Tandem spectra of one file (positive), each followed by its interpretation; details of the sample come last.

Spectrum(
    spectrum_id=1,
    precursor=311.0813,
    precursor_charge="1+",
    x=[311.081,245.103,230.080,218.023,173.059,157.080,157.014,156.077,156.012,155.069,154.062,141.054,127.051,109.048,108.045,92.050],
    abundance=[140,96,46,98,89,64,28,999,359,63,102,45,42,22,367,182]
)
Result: Ion formula C12H15N4O4S+; adduct and structure open. Likely class: Benzene and substituted derivatives. (p = 1.00). RT 4.4 min.
Annotated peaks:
92.050: C6H6N+
108.045: C6H6NO+
127.051: C5H7N2O2+
154.062: C6H8N3O2+
156.012: C6H6NO2S+
156.077: C6H10N3O2+
218.023: C6H8N3O4S+ loss of C6H7N
311.081: C12H15N4O4S+ (precursor)

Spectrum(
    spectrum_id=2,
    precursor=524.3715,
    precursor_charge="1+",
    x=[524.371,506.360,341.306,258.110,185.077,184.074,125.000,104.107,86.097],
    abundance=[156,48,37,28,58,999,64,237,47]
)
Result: LPC 18:0, C26H54NO7P, [M+H]+; lysophosphatidylcholine by its class-specific fragments. RT 7.7 min.
Annotated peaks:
86.097: C5H12N+
104.107: C5H14NO+
125.000: C2H6O4P+
184.074: C5H15NO4P+
506.360: C26H53NO6P+ loss of H2O
524.371: C26H55NO7P+ (precursor)

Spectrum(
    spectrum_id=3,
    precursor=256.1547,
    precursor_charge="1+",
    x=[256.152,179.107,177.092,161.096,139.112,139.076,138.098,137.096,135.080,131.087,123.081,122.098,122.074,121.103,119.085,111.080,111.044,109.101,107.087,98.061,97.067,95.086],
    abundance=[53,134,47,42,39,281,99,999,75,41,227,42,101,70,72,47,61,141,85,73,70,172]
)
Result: Ion formula C13H22NO4+; adduct and structure open. (p = 0.97). RT 10.6 min.
Annotated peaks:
95.086: C7H11+
98.061: C5H8NO+
107.087: C8H11+
109.101: C8H13+
111.044: C6H7O2+
111.080: C7H11O+
119.085: C9H11+
121.103: C9H13+
122.074: C8H10O+•
131.087: C10H11+
135.080: C9H11O+
137.096: C9H13O+
139.076: C8H11O2+
161.096: C11H13O+ loss of C2H9NO3
177.092: C11H13O2+ loss of C2H9NO2
179.107: C11H15O2+ loss of C2H7NO2

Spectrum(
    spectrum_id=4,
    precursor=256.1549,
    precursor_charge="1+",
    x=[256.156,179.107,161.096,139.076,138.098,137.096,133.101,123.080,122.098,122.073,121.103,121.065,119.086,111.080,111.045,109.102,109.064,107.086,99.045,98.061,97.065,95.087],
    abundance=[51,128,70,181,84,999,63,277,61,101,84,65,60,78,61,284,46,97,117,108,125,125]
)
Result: Ion formula C13H22NO4+; adduct and structure open. (p = 0.97). RT 10.6 min.
Annotated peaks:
95.087: C7H11+
97.065: C6H9O+
98.061: C5H8NO+
107.086: C8H11+
109.102: C8H13+
111.045: C6H7O2+
111.080: C7H11O+
119.086: C9H11+
121.065: C8H9O+
122.073: C8H10O+•
122.098: C8H12N+
133.101: C10H13+
137.096: C9H13O+
139.076: C8H11O2+
161.096: C11H13O+ loss of C2H9NO3
179.107: C11H15O2+ loss of C2H7NO2
256.156: C13H22NO4+ (precursor)

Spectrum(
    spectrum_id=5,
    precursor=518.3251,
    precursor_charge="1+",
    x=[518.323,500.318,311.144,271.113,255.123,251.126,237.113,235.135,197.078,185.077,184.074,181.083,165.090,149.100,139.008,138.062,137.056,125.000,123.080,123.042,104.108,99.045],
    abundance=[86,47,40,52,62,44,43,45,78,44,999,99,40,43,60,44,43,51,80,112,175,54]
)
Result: Lipid: LPC 18:3 (C26H48NO7P, [M+H]+). RT 6.6 min.
Annotated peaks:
99.045: C5H7O2+
104.108: C5H14NO+
125.000: C2H6O4P+
184.074: C5H15NO4P+
235.135: C14H19O3+
518.323: C26H49NO7P+ (precursor)

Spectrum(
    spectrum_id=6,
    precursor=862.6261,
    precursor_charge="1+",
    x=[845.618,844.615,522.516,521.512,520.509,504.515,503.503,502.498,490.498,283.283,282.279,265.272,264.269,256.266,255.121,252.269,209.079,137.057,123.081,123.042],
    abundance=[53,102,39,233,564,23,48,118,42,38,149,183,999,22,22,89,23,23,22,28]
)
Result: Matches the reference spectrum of Hex2Cer 18:1;O2/16:0: C46H87NO13, ion [M+H]+. Compound class: dihexosylceramide. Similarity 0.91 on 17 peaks. RT 10.0 min.
Annotated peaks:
252.269: C17H34N+
264.269: C18H34N+
490.498: C33H64NO+
504.515: C34H66NO+
520.509: C34H66NO2+
844.615: C46H86NO12+ loss of H2O

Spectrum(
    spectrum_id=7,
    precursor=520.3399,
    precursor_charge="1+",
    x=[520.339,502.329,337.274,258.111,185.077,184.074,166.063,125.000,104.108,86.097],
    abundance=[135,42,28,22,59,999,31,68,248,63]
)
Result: Fragments are those of a lysophosphatidylcholine. Mass fits LPC 18:2, C26H50NO7P, as [M+H]+. RT 6.8 min.
Annotated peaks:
86.097: C5H12N+
104.108: C5H14NO+
125.000: C2H6O4P+
184.074: C5H15NO4P+
502.329: C26H49NO6P+ loss of H2O
520.339: C26H51NO7P+ (precursor)

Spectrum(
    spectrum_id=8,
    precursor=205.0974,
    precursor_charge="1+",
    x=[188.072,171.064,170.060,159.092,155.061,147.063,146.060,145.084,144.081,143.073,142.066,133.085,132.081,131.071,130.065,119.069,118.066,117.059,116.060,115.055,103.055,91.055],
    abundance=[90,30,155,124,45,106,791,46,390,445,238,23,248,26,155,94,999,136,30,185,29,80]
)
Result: Level 2: Tryptophan | C11H12N2O2 | [M+H]+ | NC(Cc1c[nH]c2ccccc12)C(=O)O. Compound class: Organoheterocyclic compounds / Indoles and derivatives. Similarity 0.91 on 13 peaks. RT 0.9 min.
Annotated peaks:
91.055: C7H7+
115.055: C9H7+ loss of C2H6N2O2
118.066: C8H8N+ from *c1c[nH]c2ccccc12
130.065: C9H8N+ indolylmethyl (quinolinium)
132.081: C9H10N+ from *Cc1c[nH]c2ccccc12
142.066: C10H8N+ loss of CH5NO2
143.073: C10H9N+•
144.081: C10H10N+ loss of CH3NO2
146.060: C9H8NO+ loss of C2H5NO
159.092: C10H11N2+ tryptophan immonium
170.060: C11H8NO+ loss of H2O + NH3
188.072: C11H10NO2+ loss of NH3

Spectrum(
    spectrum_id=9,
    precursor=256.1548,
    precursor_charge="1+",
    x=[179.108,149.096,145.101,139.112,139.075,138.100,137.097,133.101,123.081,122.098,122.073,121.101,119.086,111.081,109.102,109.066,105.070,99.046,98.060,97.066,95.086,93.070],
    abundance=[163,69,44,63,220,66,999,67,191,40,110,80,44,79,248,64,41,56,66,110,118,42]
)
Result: Ion formula C13H22NO4+; adduct and structure open. (p = 0.97). RT 10.3 min.
Annotated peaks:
93.070: C7H9+
95.086: C7H11+
98.060: C5H8NO+
105.070: C8H9+
109.102: C8H13+
111.081: C7H11O+
119.086: C9H11+
121.101: C9H13+
122.073: C8H10O+•
133.101: C10H13+
137.097: C9H13O+
139.075: C8H11O2+
139.112: C9H15O+
149.096: C10H13O+
179.108: C11H15O2+ loss of C2H7NO2

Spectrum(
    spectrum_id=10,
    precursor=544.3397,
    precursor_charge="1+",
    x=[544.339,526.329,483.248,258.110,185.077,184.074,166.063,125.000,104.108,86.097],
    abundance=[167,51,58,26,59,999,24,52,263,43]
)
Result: Lipid: LPC 20:4 (C28H50NO7P, [M+H]+). RT 6.8 min.
Annotated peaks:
86.097: C5H12N+
104.108: C5H14NO+
125.000: C2H6O4P+
184.074: C5H15NO4P+
526.329: C28H49NO6P+ loss of H2O
544.339: C28H51NO7P+ (precursor)

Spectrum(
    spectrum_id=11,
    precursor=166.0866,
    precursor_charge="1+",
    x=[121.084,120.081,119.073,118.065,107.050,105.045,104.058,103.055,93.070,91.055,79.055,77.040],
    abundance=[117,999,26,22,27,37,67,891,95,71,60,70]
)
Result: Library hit: Phenylalanine; C9H11NO2; [M+H]+; NC(Cc1ccccc1)C(=O)O. Belongs to Organic acids and derivatives / Carboxylic acids and derivatives. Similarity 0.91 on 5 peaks. RT 0.5 min.
Annotated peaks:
79.055: C6H7+ from *c1ccccc1
91.055: C7H7+ benzyl/tropylium
93.070: C7H9+ from *Cc1ccccc1
103.055: C8H7+ loss of CH5NO2
120.081: C8H10N+ phenylalanine immonium

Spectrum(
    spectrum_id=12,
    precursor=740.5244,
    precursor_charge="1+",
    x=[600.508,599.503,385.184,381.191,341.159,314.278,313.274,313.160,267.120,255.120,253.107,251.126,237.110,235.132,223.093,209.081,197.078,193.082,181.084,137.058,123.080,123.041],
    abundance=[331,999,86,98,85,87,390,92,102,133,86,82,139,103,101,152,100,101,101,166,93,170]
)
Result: phosphatidylethanolamine; PE 36:4; C41H74NO8P; [M+H]+. RT 9.4 min.
Annotated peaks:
313.160: C23H21O+
313.274: C19H37O3+

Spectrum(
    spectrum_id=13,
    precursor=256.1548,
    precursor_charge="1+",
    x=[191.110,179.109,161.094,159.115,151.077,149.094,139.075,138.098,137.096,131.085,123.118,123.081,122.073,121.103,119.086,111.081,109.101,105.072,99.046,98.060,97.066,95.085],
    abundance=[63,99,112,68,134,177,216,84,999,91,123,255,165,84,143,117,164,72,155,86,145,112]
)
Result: Ion formula C13H22NO4+; adduct and structure open. (p = 0.97). RT 9.3 min.
Annotated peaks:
97.066: C6H9O+
98.060: C5H8NO+
109.101: C8H13+
111.081: C7H11O+
119.086: C9H11+
121.103: C9H13+
122.073: C8H10O+•
123.118: C9H15+
137.096: C9H13O+
139.075: C8H11O2+
151.077: C9H11O2+

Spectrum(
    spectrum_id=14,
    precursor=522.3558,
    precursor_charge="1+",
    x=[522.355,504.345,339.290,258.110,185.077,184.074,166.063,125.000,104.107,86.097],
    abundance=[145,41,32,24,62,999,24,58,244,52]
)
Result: lysophosphatidylcholine; LPC 18:1; C26H52NO7P; [M+H]+. Double-bond position and branching are not determined. RT 7.2 min.
Annotated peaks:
86.097: C5H12N+
104.107: C5H14NO+
125.000: C2H6O4P+
184.074: C5H15NO4P+
504.345: C26H51NO6P+ loss of H2O
522.355: C26H53NO7P+ (precursor)

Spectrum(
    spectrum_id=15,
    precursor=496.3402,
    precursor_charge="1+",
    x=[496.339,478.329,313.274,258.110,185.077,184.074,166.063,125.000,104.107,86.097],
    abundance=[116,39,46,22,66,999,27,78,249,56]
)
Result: LPC 16:0, C24H50NO7P, [M+H]+; lysophosphatidylcholine by its class-specific fragments. RT 7.0 min.
Annotated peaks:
86.097: C5H12N+
104.107: C5H14NO+
125.000: C2H6O4P+
184.074: C5H15NO4P+
313.274: C19H37O3+
496.339: C24H51NO7P+ (precursor)

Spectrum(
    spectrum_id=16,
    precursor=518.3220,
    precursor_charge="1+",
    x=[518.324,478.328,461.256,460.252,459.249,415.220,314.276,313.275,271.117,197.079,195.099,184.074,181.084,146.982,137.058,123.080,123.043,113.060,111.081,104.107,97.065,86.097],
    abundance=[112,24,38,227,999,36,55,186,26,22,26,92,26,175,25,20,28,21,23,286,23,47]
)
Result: [M+Na]+ of C24H50NO7P. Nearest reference: LPC 16:0; the fit is partial. Compound class: lysophosphatidylcholine. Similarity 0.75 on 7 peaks. RT 7.0 min.
Annotated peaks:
86.097: C5H12N+
104.107: C5H14NO+
146.982: C2H5NaO4P+
313.275: C19H37O3+
459.249: C21H41NaO7P+ loss of C3H9N
518.324: C24H50NNaO7P+ (precursor)

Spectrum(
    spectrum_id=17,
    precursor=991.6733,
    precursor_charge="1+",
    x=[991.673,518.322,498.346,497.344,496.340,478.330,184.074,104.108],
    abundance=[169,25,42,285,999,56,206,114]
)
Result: Ion formula C48H101N2O14P2+; adduct and structure open. Likely class: Glycerophospholipids. (p = 0.98). RT 7.0 min.
Annotated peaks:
104.108: C5H14NO+
184.074: C5H15NO4P+
478.330: C24H49NO6P+
991.673: C48H101N2O14P2+ (precursor)

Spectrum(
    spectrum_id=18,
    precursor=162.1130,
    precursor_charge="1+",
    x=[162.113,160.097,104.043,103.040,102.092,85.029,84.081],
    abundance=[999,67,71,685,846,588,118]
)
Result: Ion formula C7H16NO3+; adduct and structure open. (p = 1.00). RT 0.3 min.
Annotated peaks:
84.081: C5H10N+ loss of C2H6O3
85.029: C4H5O2+ loss of C3H11NO
102.092: C5H12NO+ loss of C2H4O2
103.040: C4H7O3+ loss of C3H9N
162.113: C7H16NO3+ (precursor)

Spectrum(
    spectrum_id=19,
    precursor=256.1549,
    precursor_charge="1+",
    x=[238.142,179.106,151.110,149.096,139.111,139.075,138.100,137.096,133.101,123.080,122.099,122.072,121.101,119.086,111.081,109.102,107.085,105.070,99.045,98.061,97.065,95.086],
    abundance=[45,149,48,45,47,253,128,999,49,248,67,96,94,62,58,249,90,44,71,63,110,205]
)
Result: Ion formula C13H22NO4+; adduct and structure open. (p = 0.97). RT 10.5 min.
Annotated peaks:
95.086: C7H11+
97.065: C6H9O+
98.061: C5H8NO+
99.045: C5H7O2+
105.070: C8H9+
107.085: C8H11+
109.102: C8H13+
111.081: C7H11O+
119.086: C9H11+
121.101: C9H13+
133.101: C10H13+
137.096: C9H13O+
139.075: C8H11O2+
139.111: C9H15O+
149.096: C10H13O+
179.106: C11H15O2+ loss of C2H7NO2

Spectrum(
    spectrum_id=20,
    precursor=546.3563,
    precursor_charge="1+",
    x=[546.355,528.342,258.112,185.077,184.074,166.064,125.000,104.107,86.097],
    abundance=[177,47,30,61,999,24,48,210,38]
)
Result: LPC 20:3, C28H52NO7P, [M+H]+; lysophosphatidylcholine by its class-specific fragments. RT 7.0 min.
Annotated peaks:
104.107: C5H14NO+
125.000: C2H6O4P+
184.074: C5H15NO4P+
546.355: C28H53NO7P+ (precursor)

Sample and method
Source given for the study: Homo sapiens
Acquired on: maXis
Preparation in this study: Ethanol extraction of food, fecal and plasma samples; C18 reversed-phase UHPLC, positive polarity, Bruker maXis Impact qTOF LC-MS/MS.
Extract: ethanol
Method: C18 RP-UHPLC, positive polarity, Bruker maXis Impact
Project: CIAO C18-LC-MS/MS Positive Polarity
